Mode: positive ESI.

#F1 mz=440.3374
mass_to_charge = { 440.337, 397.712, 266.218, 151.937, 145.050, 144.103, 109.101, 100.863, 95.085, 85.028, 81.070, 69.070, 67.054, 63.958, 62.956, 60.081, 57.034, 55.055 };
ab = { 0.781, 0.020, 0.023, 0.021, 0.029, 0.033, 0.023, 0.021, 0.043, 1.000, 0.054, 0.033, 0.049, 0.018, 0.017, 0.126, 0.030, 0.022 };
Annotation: CAR 18:2;O, C25H45NO5, [M+H]+; acylcarnitine by its class-specific fragments. The places of the oxygens and of any double bond are not determined. It comes off at 396 s.
Assigned peaks: m/z 440.337 precursor; m/z 95.085 C7H11+; m/z 85.028 C4H5O2+; m/z 81.070 C6H9+; m/z 67.054 C5H7+; m/z 60.081 C3H10N+

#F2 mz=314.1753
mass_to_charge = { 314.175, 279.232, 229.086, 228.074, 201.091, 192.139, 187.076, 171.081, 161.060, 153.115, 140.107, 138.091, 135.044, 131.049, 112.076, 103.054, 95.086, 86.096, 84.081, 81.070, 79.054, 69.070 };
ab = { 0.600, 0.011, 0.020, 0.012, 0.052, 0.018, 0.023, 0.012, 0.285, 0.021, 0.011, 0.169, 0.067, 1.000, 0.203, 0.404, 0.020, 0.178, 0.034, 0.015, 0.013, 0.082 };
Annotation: Composition C19H24NO3+; not identified further. It comes off at 408 s.
Assigned peaks: m/z 314.175 precursor; m/z 201.091 C13H13O2+; m/z 161.060 C10H9O2+; m/z 138.091 C8H12NO+; m/z 135.044 C8H7O2+; m/z 131.049 C9H7O+; m/z 112.076 C6H10NO+; m/z 103.054 C8H7+; m/z 86.096 C5H12N+; m/z 69.070 C5H9+

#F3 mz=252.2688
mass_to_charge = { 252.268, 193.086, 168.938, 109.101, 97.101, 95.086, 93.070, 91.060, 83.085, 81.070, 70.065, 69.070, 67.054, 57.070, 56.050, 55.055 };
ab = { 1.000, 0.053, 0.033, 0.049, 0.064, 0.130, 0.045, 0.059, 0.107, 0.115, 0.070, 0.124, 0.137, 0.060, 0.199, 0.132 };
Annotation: Composition C17H34N+; not identified further. It comes off at 411 s.
Assigned peaks: m/z 252.268 precursor; m/z 109.101 C8H13+; m/z 97.101 C7H13+; m/z 95.086 C7H11+; m/z 93.070 C7H9+; m/z 83.085 C6H11+; m/z 81.070 C6H9+; m/z 70.065 C4H8N+; m/z 69.070 C5H9+; m/z 67.054 C5H7+; m/z 57.070 C4H9+; m/z 56.050 C3H6N+; m/z 55.055 C4H7+

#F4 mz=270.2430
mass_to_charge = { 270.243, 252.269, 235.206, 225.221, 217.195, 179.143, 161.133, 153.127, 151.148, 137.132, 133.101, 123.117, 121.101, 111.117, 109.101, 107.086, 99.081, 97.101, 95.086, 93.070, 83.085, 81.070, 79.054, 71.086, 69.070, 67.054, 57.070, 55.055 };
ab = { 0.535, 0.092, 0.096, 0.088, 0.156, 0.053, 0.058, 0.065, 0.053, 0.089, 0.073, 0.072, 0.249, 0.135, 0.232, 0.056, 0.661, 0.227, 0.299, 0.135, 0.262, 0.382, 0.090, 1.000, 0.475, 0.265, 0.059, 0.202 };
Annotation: Composition C16H32NO2+; not identified further. It comes off at 413 s.
Assigned peaks: m/z 270.243 precursor; m/z 235.206 C16H27O+ (loss of H2O + NH3); m/z 225.221 C15H29O+ (loss of CH3NO); m/z 217.195 C16H25+ (loss of 2 H2O + NH3); m/z 153.127 C10H17O+; m/z 151.148 C11H19+; m/z 137.132 C10H17+; m/z 133.101 C10H13+; m/z 123.117 C9H15+; m/z 121.101 C9H13+; m/z 111.117 C8H15+; m/z 109.101 C8H13+; m/z 107.086 C8H11+; m/z 99.081 C6H11O+; m/z 97.101 C7H13+; m/z 95.086 C7H11+; m/z 93.070 C7H9+; m/z 83.085 C6H11+; m/z 81.070 C6H9+; m/z 79.054 C6H7+; m/z 71.086 C5H11+; m/z 69.070 C5H9+; m/z 67.054 C5H7+; m/z 57.070 C4H9+; m/z 55.055 C4H7+

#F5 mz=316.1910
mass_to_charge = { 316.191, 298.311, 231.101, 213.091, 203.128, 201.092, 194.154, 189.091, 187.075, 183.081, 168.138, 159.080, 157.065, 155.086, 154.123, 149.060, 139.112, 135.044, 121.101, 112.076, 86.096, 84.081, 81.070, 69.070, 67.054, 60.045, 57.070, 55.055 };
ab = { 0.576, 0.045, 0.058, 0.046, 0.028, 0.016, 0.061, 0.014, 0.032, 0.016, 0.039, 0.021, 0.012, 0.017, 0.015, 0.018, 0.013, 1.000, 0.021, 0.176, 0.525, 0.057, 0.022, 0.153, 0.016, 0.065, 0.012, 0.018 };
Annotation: C19H25NO3, [M+H]+: piperettine or an isomer (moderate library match). O=C(CCCCC=Cc1ccc2c(c1)OCO2)N1CCCCC1. Compound class: Organoheterocyclic compounds / Benzodioxoles. It comes off at 419 s.
Assigned peaks: m/z 316.191 precursor; m/z 231.101 C14H15O3+ (loss of C5H11N); m/z 213.091 C14H13O2+; m/z 194.154 C12H20NO+; m/z 189.091 C12H13O2+; m/z 187.075 C12H11O2+; m/z 135.044 C8H7O2+; m/z 112.076 C6H10NO+; m/z 86.096 C5H12N+; m/z 84.081 C5H10N+; m/z 81.070 C6H9+

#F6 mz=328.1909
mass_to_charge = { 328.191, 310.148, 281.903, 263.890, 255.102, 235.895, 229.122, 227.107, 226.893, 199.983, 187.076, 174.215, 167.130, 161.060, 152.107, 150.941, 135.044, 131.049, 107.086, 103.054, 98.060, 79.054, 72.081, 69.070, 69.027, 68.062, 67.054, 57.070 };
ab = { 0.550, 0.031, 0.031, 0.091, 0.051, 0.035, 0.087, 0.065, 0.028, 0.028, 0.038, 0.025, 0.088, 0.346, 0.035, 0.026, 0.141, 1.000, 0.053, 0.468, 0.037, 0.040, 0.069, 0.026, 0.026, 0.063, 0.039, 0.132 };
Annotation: Composition C20H26NO3+; not identified further. Likely class: Benzodioxoles. It comes off at 420 s.
Assigned peaks: m/z 328.191 precursor; m/z 255.102 C16H15O3+ (loss of C4H11N); m/z 229.122 C15H17O2+ (loss of C5H9NO); m/z 227.107 C15H15O2+; m/z 161.060 C10H9O2+; m/z 135.044 C8H7O2+; m/z 131.049 C9H7O+; m/z 107.086 C8H11+; m/z 103.054 C8H7+; m/z 79.054 C6H7+; m/z 72.081 C4H10N+; m/z 57.070 C4H9+

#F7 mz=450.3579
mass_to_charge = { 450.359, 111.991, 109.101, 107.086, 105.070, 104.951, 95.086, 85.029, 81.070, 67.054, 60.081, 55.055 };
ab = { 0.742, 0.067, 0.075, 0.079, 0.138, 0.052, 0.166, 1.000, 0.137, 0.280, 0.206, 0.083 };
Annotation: Composition C27H48NO4+; not identified further. Likely class: Fatty Acyls. It comes off at 428 s.
Assigned peaks: m/z 450.359 precursor; m/z 109.101 C8H13+; m/z 107.086 C8H11+; m/z 105.070 C8H9+; m/z 95.086 C7H11+; m/z 85.029 C4H5O2+; m/z 81.070 C6H9+; m/z 67.054 C5H7+; m/z 60.081 C3H10N+; m/z 55.055 C4H7+

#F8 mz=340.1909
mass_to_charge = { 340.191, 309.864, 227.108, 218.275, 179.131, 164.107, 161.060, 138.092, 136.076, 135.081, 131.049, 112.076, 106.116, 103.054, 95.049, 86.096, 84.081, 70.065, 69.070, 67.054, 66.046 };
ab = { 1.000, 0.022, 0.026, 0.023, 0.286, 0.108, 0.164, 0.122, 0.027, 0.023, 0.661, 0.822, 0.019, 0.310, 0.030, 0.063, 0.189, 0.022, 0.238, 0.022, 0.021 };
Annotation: Composition C21H26NO3+; not identified further. Likely class: Benzodioxoles. It comes off at 433 s.
Assigned peaks: m/z 340.191 precursor; m/z 179.131 C11H17NO+•; m/z 164.107 C10H14NO+; m/z 161.060 C10H9O2+; m/z 138.092 C8H12NO+; m/z 131.049 C9H7O+; m/z 112.076 C6H10NO+; m/z 103.054 C8H7+; m/z 86.096 C5H12N+; m/z 84.081 C5H10N+; m/z 69.070 C5H9+

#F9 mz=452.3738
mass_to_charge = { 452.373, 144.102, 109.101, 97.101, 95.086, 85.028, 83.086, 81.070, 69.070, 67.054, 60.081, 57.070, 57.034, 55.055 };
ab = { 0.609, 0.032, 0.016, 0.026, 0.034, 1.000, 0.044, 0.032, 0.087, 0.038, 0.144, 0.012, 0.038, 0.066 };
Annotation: Composition C27H50NO4+; not identified further. Likely class: Fatty Acyls. It comes off at 440 s.
Assigned peaks: m/z 452.373 precursor; m/z 85.028 C4H5O2+; m/z 83.086 C6H11+; m/z 69.070 C5H9+; m/z 60.081 C3H10N+; m/z 55.055 C4H7+

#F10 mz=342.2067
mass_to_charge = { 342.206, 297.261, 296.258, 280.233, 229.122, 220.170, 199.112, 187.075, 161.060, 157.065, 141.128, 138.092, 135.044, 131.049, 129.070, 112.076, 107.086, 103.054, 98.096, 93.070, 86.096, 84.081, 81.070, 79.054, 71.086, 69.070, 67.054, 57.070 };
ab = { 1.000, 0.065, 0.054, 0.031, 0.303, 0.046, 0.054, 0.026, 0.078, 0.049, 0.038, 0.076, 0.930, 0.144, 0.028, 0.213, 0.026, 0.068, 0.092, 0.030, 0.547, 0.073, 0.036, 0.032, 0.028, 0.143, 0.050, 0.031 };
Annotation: Level 2: Pipernonaline | C21H27NO3 | [M+H]+ | O=C(C=CCCCCC=Cc1ccc2c(c1)OCO2)N1CCCCC1. It comes off at 442 s.
Assigned peaks: m/z 342.206 precursor; m/z 229.122 C15H17O2+ (*C=CCCCCC=Cc1ccc2c(c1)OCO2); m/z 220.170 C14H22NO+ (*C=CCCCCC=CC(=O)N1CCCCC1); m/z 199.112 C14H15O+; m/z 187.075 C12H11O2+; m/z 161.060 C10H9O2+ (*CC=Cc1ccc2c(c1)OCO2); m/z 157.065 C11H9O+; m/z 138.092 C8H12NO+ (*C=CC(=O)N1CCCCC1); m/z 135.044 C8H7O2+; m/z 131.049 C9H7O+; m/z 129.070 C10H9+; m/z 112.076 C6H10NO+ (*C(=O)N1CCCCC1); m/z 107.086 C8H11+; m/z 103.054 C8H7+; m/z 98.096 C6H12N+; m/z 86.096 C5H12N+ (*N1CCCCC1); m/z 84.081 C5H10N+ tetrahydropyridinium (piperidine type); m/z 81.070 C6H9+; m/z 79.054 C6H7+; m/z 69.070 C5H9+; m/z 67.054 C5H7+

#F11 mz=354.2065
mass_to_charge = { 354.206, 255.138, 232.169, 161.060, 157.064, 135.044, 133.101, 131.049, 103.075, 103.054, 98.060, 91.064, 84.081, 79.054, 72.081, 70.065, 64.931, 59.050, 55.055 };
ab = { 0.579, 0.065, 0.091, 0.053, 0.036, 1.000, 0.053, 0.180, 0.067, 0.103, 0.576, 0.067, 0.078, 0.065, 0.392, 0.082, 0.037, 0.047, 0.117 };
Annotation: Composition C22H28NO3+; not identified further. It comes off at 446 s.
Assigned peaks: m/z 354.206 precursor; m/z 255.138 C17H19O2+ (loss of C5H9NO); m/z 232.169 C15H22NO+; m/z 161.060 C10H9O2+; m/z 135.044 C8H7O2+; m/z 133.101 C10H13+; m/z 131.049 C9H7O+; m/z 103.075 C5H11O2+; m/z 103.054 C8H7+; m/z 98.060 C5H8NO+; m/z 84.081 C5H10N+; m/z 79.054 C6H7+; m/z 72.081 C4H10N+; m/z 70.065 C4H8N+; m/z 59.050 C3H7O+; m/z 55.055 C4H7+

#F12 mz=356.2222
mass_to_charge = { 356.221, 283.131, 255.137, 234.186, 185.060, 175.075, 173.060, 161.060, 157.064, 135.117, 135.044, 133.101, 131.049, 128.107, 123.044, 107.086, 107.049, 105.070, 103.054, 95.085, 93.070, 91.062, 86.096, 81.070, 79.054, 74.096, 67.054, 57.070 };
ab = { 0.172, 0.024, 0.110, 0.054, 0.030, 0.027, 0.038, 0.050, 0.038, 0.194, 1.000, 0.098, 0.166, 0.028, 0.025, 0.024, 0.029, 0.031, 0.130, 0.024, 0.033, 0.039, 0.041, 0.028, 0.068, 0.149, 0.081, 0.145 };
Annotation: Composition C22H30NO3+; not identified further. Likely class: Benzodioxoles. It comes off at 449 s.
Assigned peaks: m/z 356.221 precursor; m/z 255.137 C17H19O2+; m/z 234.186 C15H24NO+; m/z 161.060 C10H9O2+; m/z 135.117 C10H15+; m/z 135.044 C8H7O2+; m/z 133.101 C10H13+; m/z 131.049 C9H7O+; m/z 103.054 C8H7+; m/z 86.096 C5H12N+; m/z 79.054 C6H7+; m/z 74.096 C4H12N+; m/z 67.054 C5H7+; m/z 57.070 C4H9+

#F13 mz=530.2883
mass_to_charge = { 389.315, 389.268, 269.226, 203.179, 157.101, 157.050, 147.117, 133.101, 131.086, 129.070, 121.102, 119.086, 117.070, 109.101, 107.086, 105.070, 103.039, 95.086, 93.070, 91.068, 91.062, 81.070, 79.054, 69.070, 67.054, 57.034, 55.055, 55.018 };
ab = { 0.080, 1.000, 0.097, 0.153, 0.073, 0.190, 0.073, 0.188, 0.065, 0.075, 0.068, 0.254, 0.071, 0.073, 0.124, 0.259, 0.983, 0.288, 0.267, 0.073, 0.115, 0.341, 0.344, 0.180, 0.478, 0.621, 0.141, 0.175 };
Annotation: Composition C26H45NO8P+; not identified further. Likely class: Glycerophospholipids. It comes off at 450 s.
Assigned peaks: m/z 389.268 C24H37O4+; m/z 269.226 C20H29+; m/z 203.179 C15H23+; m/z 157.101 C12H13+; m/z 157.050 C7H9O4+; m/z 147.117 C11H15+; m/z 133.101 C10H13+; m/z 131.086 C10H11+; m/z 129.070 C10H9+; m/z 121.102 C9H13+; m/z 119.086 C9H11+; m/z 117.070 C9H9+; m/z 109.101 C8H13+; m/z 107.086 C8H11+; m/z 105.070 C8H9+; m/z 103.039 C4H7O3+; m/z 95.086 C7H11+; m/z 93.070 C7H9+; m/z 81.070 C6H9+; m/z 79.054 C6H7+; m/z 69.070 C5H9+; m/z 67.054 C5H7+; m/z 57.034 C3H5O+; m/z 55.055 C4H7+; m/z 55.018 C3H3O+

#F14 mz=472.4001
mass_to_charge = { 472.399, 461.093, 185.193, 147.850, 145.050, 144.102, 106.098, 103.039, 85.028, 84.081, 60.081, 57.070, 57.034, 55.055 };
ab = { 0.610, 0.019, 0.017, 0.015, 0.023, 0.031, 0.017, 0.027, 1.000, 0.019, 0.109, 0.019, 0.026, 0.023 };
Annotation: CAR 20:0;O, C27H53NO5, [M+H]+; acylcarnitine by its class-specific fragments. The places of the oxygens and of any double bond are not determined. It comes off at 451 s.
Assigned peaks: m/z 472.399 precursor; m/z 85.028 C4H5O2+; m/z 60.081 C3H10N+

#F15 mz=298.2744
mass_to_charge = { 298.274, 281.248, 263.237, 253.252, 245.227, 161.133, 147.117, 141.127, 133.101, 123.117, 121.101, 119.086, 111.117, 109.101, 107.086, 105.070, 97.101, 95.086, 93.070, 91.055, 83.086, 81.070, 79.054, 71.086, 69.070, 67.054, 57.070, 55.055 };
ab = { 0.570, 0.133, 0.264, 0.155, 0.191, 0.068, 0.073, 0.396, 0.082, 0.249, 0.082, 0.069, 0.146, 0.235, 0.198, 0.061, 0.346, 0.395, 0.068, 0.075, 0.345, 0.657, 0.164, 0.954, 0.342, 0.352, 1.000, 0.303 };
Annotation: Composition C18H36NO2+; not identified further. Likely class: Fatty Acyls. It comes off at 457 s.
Assigned peaks: m/z 298.274 precursor; m/z 281.248 C18H33O2+ (loss of NH3); m/z 263.237 C18H31O+ (loss of H2O + NH3); m/z 253.252 C17H33O+ (loss of CH3NO); m/z 245.227 C18H29+ (loss of 2 H2O + NH3); m/z 161.133 C12H17+; m/z 147.117 C11H15+; m/z 141.127 C9H17O+; m/z 133.101 C10H13+; m/z 123.117 C9H15+; m/z 121.101 C9H13+; m/z 119.086 C9H11+; m/z 111.117 C8H15+; m/z 109.101 C8H13+; m/z 107.086 C8H11+; m/z 105.070 C8H9+; m/z 97.101 C7H13+; m/z 95.086 C7H11+; m/z 93.070 C7H9+; m/z 91.055 C7H7+; m/z 83.086 C6H11+; m/z 81.070 C6H9+; m/z 79.054 C6H7+; m/z 71.086 C5H11+; m/z 69.070 C5H9+; m/z 67.054 C5H7+; m/z 57.070 C4H9+; m/z 55.055 C4H7+

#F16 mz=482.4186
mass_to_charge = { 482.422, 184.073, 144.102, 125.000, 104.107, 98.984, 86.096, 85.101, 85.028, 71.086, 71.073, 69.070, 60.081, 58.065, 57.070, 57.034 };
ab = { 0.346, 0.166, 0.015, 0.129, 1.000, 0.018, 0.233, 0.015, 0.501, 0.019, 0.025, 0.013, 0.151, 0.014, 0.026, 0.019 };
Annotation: CAR 22:1, C29H55NO4, [M+H]+; acylcarnitine by its class-specific fragments. It comes off at 471 s.
Assigned peaks: m/z 482.422 precursor; m/z 184.073 C9H12O4+•; m/z 104.107 C5H14NO+; m/z 86.096 C5H12N+; m/z 85.028 C4H5O2+; m/z 60.081 C3H10N+

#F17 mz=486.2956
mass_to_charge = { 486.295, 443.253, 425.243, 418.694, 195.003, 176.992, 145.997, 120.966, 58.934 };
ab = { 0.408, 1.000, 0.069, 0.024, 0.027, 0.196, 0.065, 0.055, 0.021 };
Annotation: Lipid LPE O-18:2 (C23H46NO6P, [M+Na]+); chains and positions are not fixed. It comes off at 474 s.
Assigned peaks: m/z 486.295 precursor; m/z 443.253 C21H41NaO6P+ (loss of C2H5N); m/z 425.243 C21H39NaO5P+ (loss of C2H7NO); m/z 176.992 C3H7NaO5P+; m/z 145.997 C2H6NNaO3P+

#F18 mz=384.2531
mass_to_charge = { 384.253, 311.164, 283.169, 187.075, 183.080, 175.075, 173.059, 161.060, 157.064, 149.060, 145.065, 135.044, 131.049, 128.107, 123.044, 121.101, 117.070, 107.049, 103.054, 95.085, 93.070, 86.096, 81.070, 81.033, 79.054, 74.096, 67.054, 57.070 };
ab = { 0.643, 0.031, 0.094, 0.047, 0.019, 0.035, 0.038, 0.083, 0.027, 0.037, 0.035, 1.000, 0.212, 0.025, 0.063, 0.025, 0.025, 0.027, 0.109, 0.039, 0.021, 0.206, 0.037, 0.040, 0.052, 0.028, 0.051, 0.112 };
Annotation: guineensine, C24H33NO3, [M+H]+, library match (level 2). SMILES CC(C)CNC(=O)C=CC=CCCCCCCC=Cc1ccc2c(c1)OCO2 Chain, branch and double-bond positions are not determined. It comes off at 479 s.
Assigned peaks: m/z 384.253 precursor; m/z 311.164 C20H23O3+ (loss of C4H11N); m/z 283.169 C19H23O2+; m/z 187.075 C12H11O2+; m/z 175.075 C11H11O2+; m/z 173.059 C11H9O2+; m/z 161.060 C10H9O2+; m/z 149.060 C9H9O2+; m/z 145.065 C10H9O+; m/z 135.044 C8H7O2+; m/z 131.049 C9H7O+; m/z 128.107 C7H14NO+; m/z 123.044 C7H7O2+; m/z 117.070 C9H9+; m/z 107.049 C7H7O+; m/z 103.054 C8H7+; m/z 95.085 C7H11+; m/z 93.070 C7H9+; m/z 86.096 C5H12N+; m/z 81.070 C6H9+; m/z 81.033 C5H5O+; m/z 79.054 C6H7+; m/z 74.096 C4H12N+; m/z 67.054 C5H7+; m/z 57.070 C4H9+

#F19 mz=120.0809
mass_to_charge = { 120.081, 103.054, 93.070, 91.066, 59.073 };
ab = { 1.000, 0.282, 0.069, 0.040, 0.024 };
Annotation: Composition C8H10N+; not identified further. May be an in-source fragment. It comes off at 481 s.
Assigned peaks: m/z 120.081 precursor; m/z 103.054 C8H7+ (loss of NH3); m/z 93.070 C7H9+ (loss of HCN)

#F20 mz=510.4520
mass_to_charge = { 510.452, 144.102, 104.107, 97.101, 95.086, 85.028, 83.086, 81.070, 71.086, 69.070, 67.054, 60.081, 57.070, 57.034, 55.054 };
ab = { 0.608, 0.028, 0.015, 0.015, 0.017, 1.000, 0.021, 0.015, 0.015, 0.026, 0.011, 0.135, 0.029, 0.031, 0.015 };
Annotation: Fragments are those of a acylcarnitine. Mass fits CAR 24:1, C31H59NO4, as [M+H]+. The chain is known only by its carbons and double bonds. It comes off at 484 s.
Assigned peaks: m/z 510.452 precursor; m/z 85.028 C4H5O2+; m/z 60.081 C3H10N+

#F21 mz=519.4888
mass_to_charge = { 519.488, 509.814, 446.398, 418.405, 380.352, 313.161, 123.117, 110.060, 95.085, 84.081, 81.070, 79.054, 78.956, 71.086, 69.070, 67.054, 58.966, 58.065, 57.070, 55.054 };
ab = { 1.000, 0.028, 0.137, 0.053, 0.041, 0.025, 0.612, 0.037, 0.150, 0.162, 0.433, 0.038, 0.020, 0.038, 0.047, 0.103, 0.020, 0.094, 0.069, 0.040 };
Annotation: Composition C33H63N2O2+; not identified further. It comes off at 490 s.
Assigned peaks: m/z 519.488 precursor; m/z 446.398 C29H52NO2+ (loss of C4H11N); m/z 418.405 C28H52NO+; m/z 380.352 C24H46NO2+; m/z 123.117 C9H15+; m/z 110.060 C6H8NO+; m/z 95.085 C7H11+; m/z 84.081 C5H10N+; m/z 81.070 C6H9+; m/z 79.054 C6H7+; m/z 71.086 C5H11+; m/z 69.070 C5H9+; m/z 67.054 C5H7+; m/z 58.065 C3H8N+; m/z 57.070 C4H9+; m/z 55.054 C4H7+

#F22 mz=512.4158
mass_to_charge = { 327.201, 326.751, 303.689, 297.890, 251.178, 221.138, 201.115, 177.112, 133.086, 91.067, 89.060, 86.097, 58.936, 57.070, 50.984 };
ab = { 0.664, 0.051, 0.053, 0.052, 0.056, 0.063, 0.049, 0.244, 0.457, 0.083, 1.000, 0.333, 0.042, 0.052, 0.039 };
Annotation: Composition C26H58NO8+; not identified further. Likely class: Organooxygen compounds. It comes off at 493 s.
Assigned peaks: m/z 327.201 C14H31O8+; m/z 177.112 C8H17O4+; m/z 133.086 C6H13O3+; m/z 89.060 C4H9O2+; m/z 57.070 C4H9+

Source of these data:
Source: Homo sapiens
MS platform: Q Exactive
Clinical group: cystic fibrosis
Treatment: before Trikafta
Study: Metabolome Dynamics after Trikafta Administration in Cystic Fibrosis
Tags: Cystic fibrosis, TRIKAFTA
